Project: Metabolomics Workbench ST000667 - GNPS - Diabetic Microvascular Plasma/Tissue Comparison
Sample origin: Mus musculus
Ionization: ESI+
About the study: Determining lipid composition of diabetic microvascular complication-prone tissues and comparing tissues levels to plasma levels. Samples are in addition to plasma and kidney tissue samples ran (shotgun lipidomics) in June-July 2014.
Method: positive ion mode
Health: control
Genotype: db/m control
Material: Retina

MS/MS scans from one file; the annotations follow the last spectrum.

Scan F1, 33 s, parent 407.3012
strong (>30%): 390.2750 [C22H36N3O3+]
medium (5-30%): 407.3009 [C22H39N4O3+ (precursor)] 390.1854 316.2035 376.2606 [C21H34N3O3+]
weak (<5%): 122.0671 105.0685 306.2171 269.1279 106.0742 307.1982 121.0638 233.1260 223.1472 372.2285 372.2662 389.0296 372.1763 232.1433
Scan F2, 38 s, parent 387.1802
strong (>30%): 105.0698 [C8H9+] 387.1807 [C22H27O6+ (precursor)]
medium (5-30%): 121.0642 [C8H9O+] 267.1241
weak (<5%): 281.1005 369.1688 93.0698 119.0488 79.0545 147.0644 103.0538 129.0547 77.0402 263.0914 69.0331 127.0383 111.0440
Scan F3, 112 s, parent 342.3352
strong (>30%): 283.2625 [C18H35O2+] 342.3358 [C21H44NO2+ (precursor)]
medium (5-30%): 325.3084 [C21H41O2+] 307.2661 301.0758 195.0361 277.1046 241.1047 240.9885
weak (<5%): 180.9746 301.1425 135.1234 301.2227 111.1149 95.0833 57.0754 83.0871
Scan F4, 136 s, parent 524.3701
strong (>30%): 524.3692 [C26H55NO7P+ (precursor)] 184.0726 [C5H15NO4P+]
medium (5-30%): 506.3499
weak (<5%): 507.2066 451.2359 124.9974 464.1690 206.8919 86.0954 [C5H12N+] 339.0897 339.2924 464.2237
Scan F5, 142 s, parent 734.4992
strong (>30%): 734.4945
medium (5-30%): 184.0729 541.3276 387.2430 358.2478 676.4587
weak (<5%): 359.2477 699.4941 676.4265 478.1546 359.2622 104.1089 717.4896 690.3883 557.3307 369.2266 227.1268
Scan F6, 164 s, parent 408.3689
strong (>30%): 391.3407 [C22H47O5+]
medium (5-30%): 408.3662 [C22H50NO5+ (precursor)] 195.1224 [C8H19O5+] 133.0859 251.0461 89.0613 348.2263 177.1117
weak (<5%): 149.0207 85.1022 71.0872 151.0978 373.3122 57.0717 390.0769 391.2025
Scan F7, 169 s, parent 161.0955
strong (>30%): 161.0960 [C11H13O+ (precursor)]
medium (5-30%): 146.0722 [C10H10O+•] 131.0479 [C9H7O+] 105.0711 121.0654 [C8H9O+] 133.1025 145.0646 [C10H9O+] 128.0617 [C10H8+•] 77.0399 91.0545 [C7H7+] 115.0558
weak (<5%): 103.0546 [C8H7+] 127.0546 [C10H7+] 117.0699 [C9H9+] 143.0885 133.0648 [C9H9O+] 116.0615 79.0553 100.9775 93.0701 [C7H9+] 107.0475 132.0573
Scan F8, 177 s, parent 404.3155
strong (>30%): 404.3156 [C25H42NO3+ (precursor)] 387.2905 [C25H39O3+] 311.2356 [C22H31O+] 131.0849 [C10H11+] 293.2272 [C22H29+] 329.2504 173.1320 [C13H17+] 147.1165 [C11H15+] 119.0859 [C9H11+] 201.1618 133.1011 [C10H13+] 145.1029 117.0693 [C9H9+] 187.1463 209.1298 157.1000 [C12H13+]
medium (5-30%): 199.1481 [C15H19+] 171.1176 215.1785 [C16H23+] 91.0548 [C7H7+] 169.1017 [C13H13+] 105.0690 [C8H9+]
Scan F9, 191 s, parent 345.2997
strong (>30%): 327.2906 [C20H39O3+] 328.0790 345.3008 [C20H41O4+ (precursor)]
medium (5-30%): 253.2537 [C17H33O+] 271.2606 57.0721 71.0878 95.0869 81.0701 [C6H9+]
weak (<5%): 262.9840 283.2634 [C18H35O2+] 153.0691 216.0282 199.0282 109.1014 241.0694 123.1172 195.0367 85.1008 181.0130 215.0201 327.2210
Scan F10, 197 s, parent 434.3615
strong (>30%): 399.3251 [C27H43O2+] 417.3358 [C27H45O3+] 353.3202 [C26H41+]
medium (5-30%): 381.3152 [C27H41O+]
weak (<5%): 363.3029 [C27H39+] 145.1014 159.1153 147.1163 245.1541 227.1796 434.3650 [C27H48NO3+ (precursor)] 355.3285 233.1527 273.2586 213.1637 287.1997 241.1954 193.1199 201.1643 193.1914 301.2162 175.1469
Scan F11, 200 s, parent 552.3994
strong (>30%): 552.4019 [C28H59NO7P+ (precursor)]
medium (5-30%): 184.0723 [C5H15NO4P+] 534.3892 [C28H57NO6P+] 492.3238 448.1902
weak (<5%): 218.0192 432.1656 385.3286 [C23H45O4+] 358.3334 535.2136 104.1056 475.1530 385.3510 124.9983 86.0961 [C5H12N+] 223.0625 445.0076 355.0648 535.2487 124.9936 492.2489 217.0201
Scan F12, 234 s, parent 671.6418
strong (>30%): 336.3257 [C22H42NO+] 671.6449 [C44H83N2O2+ (precursor)] 319.2990 [C22H39O+]
medium (5-30%): 477.4389 [C30H57N2O2+] 301.2906
weak (<5%): 398.2213 184.1718 212.2015 240.2301 198.1837 137.1359 611.2260 238.2192 207.2081 221.2239 170.1511 121.1034 205.1940 163.1492 254.2440 161.1369 189.1657
Scan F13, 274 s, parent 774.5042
strong (>30%): 774.5035 [C44H73NO8P+ (precursor)]
medium (5-30%): 184.0736 [C5H15NO4P+] 436.3082 [C26H45O3P+•] 437.3147 [C26H46O3P+] 377.2938 [C23H39NO3+•]
weak (<5%): 376.2965 [C20H43NO3P+] 394.2954 [C23H40NO4+] 344.3406 756.5621 437.3563 756.5323 395.2867 756.5952 395.3077
Scan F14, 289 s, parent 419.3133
strong (>30%): 419.3158 [C26H43O4+ (precursor)] 149.0238 [C8H5O3+] 71.0876 275.1633 [C17H23O3+]
medium (5-30%): 85.1030 127.1493 293.1715 57.0724
weak (<5%): 358.9543 338.9658 167.0394 121.0276 314.9823 195.0327
Scan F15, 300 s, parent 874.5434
strong (>30%): 597.4852
medium (5-30%): 874.5369 [C45H81NO13P+ (precursor)] 857.5118 [C45H78O13P+]
weak (<5%): 313.2727 [C19H37O3+]
Scan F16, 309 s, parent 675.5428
strong (>30%): 675.5412 [C37H76N2O6P+ (precursor)] 184.0731 [C5H15NO4P+]
weak (<5%): 517.4792 657.5277 673.3806 86.0976
Scan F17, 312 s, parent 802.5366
strong (>30%): 802.5392 [C46H77NO8P+ (precursor)] 784.5867 184.0717 [C9H12O4+•]
medium (5-30%): 784.5583
weak (<5%): 687.6279 794.1949 125.0015
Scan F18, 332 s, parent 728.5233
strong (>30%): 728.5204 [C40H75NO8P+ (precursor)] 184.0727 [C5H15NO4P+]
medium (5-30%): 534.5013
weak (<5%): 533.5088 [C39H65+] 533.5331 531.4869 [C32H68O3P+] 124.9960 534.4208 533.4928
Scan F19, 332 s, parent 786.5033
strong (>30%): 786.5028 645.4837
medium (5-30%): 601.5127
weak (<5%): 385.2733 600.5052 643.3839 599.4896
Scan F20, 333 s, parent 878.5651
strong (>30%): 878.5630 [C52H81NO8P+ (precursor)]
medium (5-30%): 184.0730 [C5H15NO4P+] 875.7457
weak (<5%): 568.3368 [C30H51NO7P+] 124.9998 [C2H6O4P+] 550.3265 [C30H49NO6P+] 184.9618 86.0980 184.8500 185.0679 185.1677 695.5006
Scan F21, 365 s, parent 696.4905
strong (>30%): 696.4969 [C39H71NO7P+ (precursor)] 361.2727 [C23H37O3+]
medium (5-30%): 336.2360 555.4728 484.2940 [C26H45O6P+•]
weak (<5%): 392.2600 203.1795 [C15H23+] 287.2355 [C20H31O+] 95.0835 171.1147 238.2518 177.1626 157.1052
Scan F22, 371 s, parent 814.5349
strong (>30%): 814.5407 [C47H77NO8P+ (precursor)] 673.5182 [C45H69O4+] 629.5400
medium (5-30%): 628.5367
weak (<5%): 627.5312 [C41H71O4+] 342.3089 341.3040 385.2727 343.3116
Scan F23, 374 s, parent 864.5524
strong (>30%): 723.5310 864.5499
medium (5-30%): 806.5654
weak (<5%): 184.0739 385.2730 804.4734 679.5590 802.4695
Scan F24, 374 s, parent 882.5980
strong (>30%): 882.5972 [C52H85NO8P+ (precursor)]
medium (5-30%): 697.5133 [C40H74O7P+] 184.0735 [C5H15NO4P+]
weak (<5%): 696.4930 [C39H71NO7P+] 782.5814 [C48H81NO5P+] 783.5731 723.5305 763.4512
Scan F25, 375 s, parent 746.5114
strong (>30%): 746.5097 [C43H73NO7P+ (precursor)] 383.2566
medium (5-30%): 184.0717 [C9H12O4+•] 364.2597 [C18H39NO4P+] 605.4958 [C37H68NO3P+•]
weak (<5%): 605.5182 385.2729 605.4691 [C37H66O4P+] 506.2740 279.2648 362.2374 728.5060 266.2829 [C18H36N+] 339.3029 438.3127 185.0742 728.4833 291.2032 508.2831 277.2612 438.2949

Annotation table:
F1 (407.3012): Tentative composition C22H39N4O3+.
F2 (387.1802): The ion is C22H27O6+.
F3 (342.3352): The ion is C21H44NO2+.
F4 (524.3701): The ion is C26H55NO7P+. Estimated probability 1.00.
F5 (734.4992): No annotation.
F6 (408.3689): Ion C22H50NO5+, likely [M+NH4]+ of C22H46O5; structure open. Estimated probability 0.94.
Ranked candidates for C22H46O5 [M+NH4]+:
  2-[2-[2-(2-tetradecoxyethoxy)ethoxy]ethoxy]ethanol, CCCCCCCCCCCCCCOCCOCCOCCOCCO (0.50)
  not listed (0.50)
F7 (161.0955): The ion is C11H13O+.
F8 (404.3155): The ion is C25H42NO3+.
F9 (345.2997): The ion is C20H41O4+. Another ion of the same compound would help confirm this.
F10 (434.3615): Ion C27H48NO3+, likely [M+NH4]+ of C27H44O3; structure open. Likely class: Steroids and steroid derivatives. Estimated probability 0.92.
F11 (552.3994): lysophosphatidylcholine; LPC 20:0; C28H58NO7P; [M+H]+.
F12 (671.6418): The ion is C44H83N2O2+.
F13 (774.5042): Level 3: PC 36:8 | C44H72NO8P | [M+H]+. Only the total of carbons and double bonds is known.
F14 (419.3133): Level 2: Bis(3,5,5-trimethylhexyl) phthalate | C26H42O4 | [M+H]+ | CC(CCOC(=O)c1ccccc1C(=O)OCCC(C)CC(C)(C)C)CC(C)(C)C Isomers are not excluded.
F15 (874.5434): Ion C45H81NO13P+, likely [M+NH4]+ of C45H77O13P; structure open.
F16 (675.5428): [M+H]+ of SM 32:1;O2, C37H75N2O6P (rule-based lipid annotation). Sum composition; the individual chains are not resolved.
F17 (802.5366): Lipid: PC 38:8 (C46H76NO8P, [M+H]+). Sum composition; the individual chains are not resolved.
F18 (728.5233): Lipid: PC 32:3 (C40H74NO8P, [M+H]+).
F19 (786.5033): phosphatidylethanolamine; PE 40:9; C45H72NO8P; [M+H]+.
F20 (878.5651): Lipid: PC 44:12 (C52H80NO8P, [M+H]+). Only the total of carbons and double bonds is known.
F21 (696.4905): The ion is C39H71NO7P+. Estimated probability 0.99.
F22 (814.5349): [M+H]+ of PE 42:9, C47H76NO8P (rule-based lipid annotation). Only the total of carbons and double bonds is known.
F23 (864.5524): phosphatidylethanolamine; PE 46:12; C51H78NO8P; [M+H]+.
F24 (882.5980): PC 44:10, C52H84NO8P, [M+H]+; phosphatidylcholine by its class-specific fragments. Only the total of carbons and double bonds is known.
F25 (746.5114): Level 4: C43H73NO7P+.
